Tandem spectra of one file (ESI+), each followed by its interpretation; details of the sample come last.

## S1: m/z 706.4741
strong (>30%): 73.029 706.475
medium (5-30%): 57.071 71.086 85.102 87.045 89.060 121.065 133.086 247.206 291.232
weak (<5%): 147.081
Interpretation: Ion C36H68NO12+, likely [M+NH4]+ of C36H64O12; structure open. Estimated probability 0.93. Retention time: 24.5 min.
Chance of each structure for C36H64O12 [M+NH4]+: CCCCCCCCCc1ccc(OCCOCCOCCOCCOCCOCCOCCOCCOCCOCCOC=O)cc1 (in silico): 0.15; CCCCCCCCCc1ccc(OCCOCCOCCOCCOCCOCCOCCOCCOCCOCC(=O)OC)cc1: 0.08; CCCCCCCCCc1ccc(OCCOCCOCCOCCOCCOCCOCCOCCOCCOCCC(=O)O)cc1: 0.07; other: 0.70
Peaks: 706.475: C36H68NO12+ (precursor); 147.081: C10H11O+; 133.086: C6H13O3+; 121.065: C8H9O+; 89.060: C4H9O2+; 87.045: C4H7O2+; 85.102: C6H13+; 73.029: C3H5O2+; 71.086: C5H11+; 57.071: C4H9+

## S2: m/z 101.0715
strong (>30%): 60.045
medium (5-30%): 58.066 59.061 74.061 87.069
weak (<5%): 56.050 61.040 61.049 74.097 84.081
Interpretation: Composition C4H9N2O+; not identified further. Estimated probability 1.00. Retention time: 24.5 min.
Peaks: 74.061: C3H8NO+; 60.045: C2H6NO+; 59.061: C2H7N2+; 58.066: C3H8N+; 56.050: C3H6N+

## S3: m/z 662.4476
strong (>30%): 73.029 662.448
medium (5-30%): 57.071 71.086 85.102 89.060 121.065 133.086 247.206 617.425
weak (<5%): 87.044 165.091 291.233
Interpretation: Ion C34H64NO11+, likely [M+NH4]+ of C34H60O11; structure open. Estimated probability 0.90. Retention time: 24.6 min.
Chance of each structure for C34H60O11 [M+NH4]+: CCCCCCCCCc1ccc(OCCOCCOCCOCCOCCOCCOCCOCCOCCOC=O)cc1 (in silico): 0.14; CCCCCCCCCc1ccc(OCCOCCOCCOCCOCCOCCOCCOCCOCCC(=O)O)cc1: 0.13; CCCCCCCCCc1ccc(OCCOCCOCCOCCOCCOCCOCCOCCOCC(=O)OC)cc1: 0.05; other: 0.68
Peaks: 662.448: C34H64NO11+ (precursor); 291.233: C19H31O2+; 247.206: C17H27O+; 133.086: C6H13O3+; 121.065: C8H9O+; 89.060: C4H9O2+; 87.044: C4H7O2+; 85.102: C6H13+; 73.029: C3H5O2+; 71.086: C5H11+; 57.071: C4H9+

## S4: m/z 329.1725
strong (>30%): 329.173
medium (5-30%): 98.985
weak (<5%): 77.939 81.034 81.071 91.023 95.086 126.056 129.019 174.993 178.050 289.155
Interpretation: Ion C18H26NaO4+, likely [M+Na]+ of C18H26O4; structure open. Likely class: Benzene and substituted derivatives. This ion alone may not settle the call. Estimated probability 0.92. Retention time: 24.6 min.
Peaks: 329.173: C18H26NaO4+ (precursor); 129.019: C5H5O4+; 95.086: C7H11+; 81.071: C6H9+

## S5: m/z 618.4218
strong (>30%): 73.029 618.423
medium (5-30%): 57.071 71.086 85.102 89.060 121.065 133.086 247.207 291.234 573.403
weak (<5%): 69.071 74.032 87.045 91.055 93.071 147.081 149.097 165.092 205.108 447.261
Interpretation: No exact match. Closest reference: Nonoxynol-9, CCCCCCCCCc1ccc(OCCOCCOCCOCCOCCOCCOCCOCCOCCO)cc1 ([M+NH4]+ 634.4525), shifted by -16.0313 (-CH4). Formula C32H56O10, [M+NH4]+. The link is tentative. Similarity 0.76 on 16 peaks. Retention time: 24.6 min.
Peaks: 618.423: C32H60NO10+ (precursor); 247.207: C17H27O+; 205.108: C9H17O5+; 165.092: C10H13O2+; 149.097: C10H13O+; 147.081: C10H11O+; 133.086: C6H13O3+; 121.065: C8H9O+; 93.071: C7H9+; 91.055: C7H7+; 89.060: C4H9O2+; 87.045: C4H7O2+; 85.102: C6H13+; 73.029: C3H5O2+; 71.086: C5H11+; 69.071: C5H9+; 57.071: C4H9+

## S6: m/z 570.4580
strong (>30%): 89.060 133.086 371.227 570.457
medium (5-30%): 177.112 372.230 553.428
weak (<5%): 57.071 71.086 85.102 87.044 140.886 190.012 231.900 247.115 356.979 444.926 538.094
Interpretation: Ion C29H64NO9+, likely [M+NH4]+ of C29H60O9; structure open. Estimated probability 0.92. Retention time: 24.6 min.
Chance of each structure for C29H60O9 [M+NH4]+: CCCCCCCCCCCC(C)OCCOCCOCCOCCOCCOCCOCCOCCO: 0.26; CCCCCCCCCCCCCOCCOCCOCCOCCOCCOCCOCCOCCO: 0.14; CCCCCCCCCCC(CC)OCCOCCOCCOCCOCCOCCOCCOCCO (in silico): 0.04; CCCCCCC(CCCCCC)OCCOCCOCCOCCOCCOCCOCCOCCO (in silico): 0.03; other: 0.53
Peaks: 570.457: C29H64NO9+ (precursor); 177.112: C8H17O4+; 133.086: C6H13O3+; 89.060: C4H9O2+; 85.102: C6H13+; 71.086: C5H11+

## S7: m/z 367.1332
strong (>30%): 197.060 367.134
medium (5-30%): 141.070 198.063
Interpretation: Ion C25H19O3+, likely [M+H]+ of C25H18O3; structure open. Estimated probability 0.98. Retention time: 24.8 min.
Chance of each structure for C25H18O3 [M+H]+: bis(4-phenoxyphenyl)methanone, O=C(c1ccc(Oc2ccccc2)cc1)c1ccc(Oc2ccccc2)cc1: 0.46; bis[4-(4-hydroxyphenyl)phenyl]methanone, O=C(c1ccc(-c2ccc(O)cc2)cc1)c1ccc(-c2ccc(O)cc2)cc1: 0.03; other: 0.51
Peaks: 367.134: C25H19O3+ (precursor); 197.060: C13H9O2+; 141.070: C11H9+

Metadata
Organism or sample type: Cyrtopodium glutiniferum
Instrument: Q Exactive Plus
Preparation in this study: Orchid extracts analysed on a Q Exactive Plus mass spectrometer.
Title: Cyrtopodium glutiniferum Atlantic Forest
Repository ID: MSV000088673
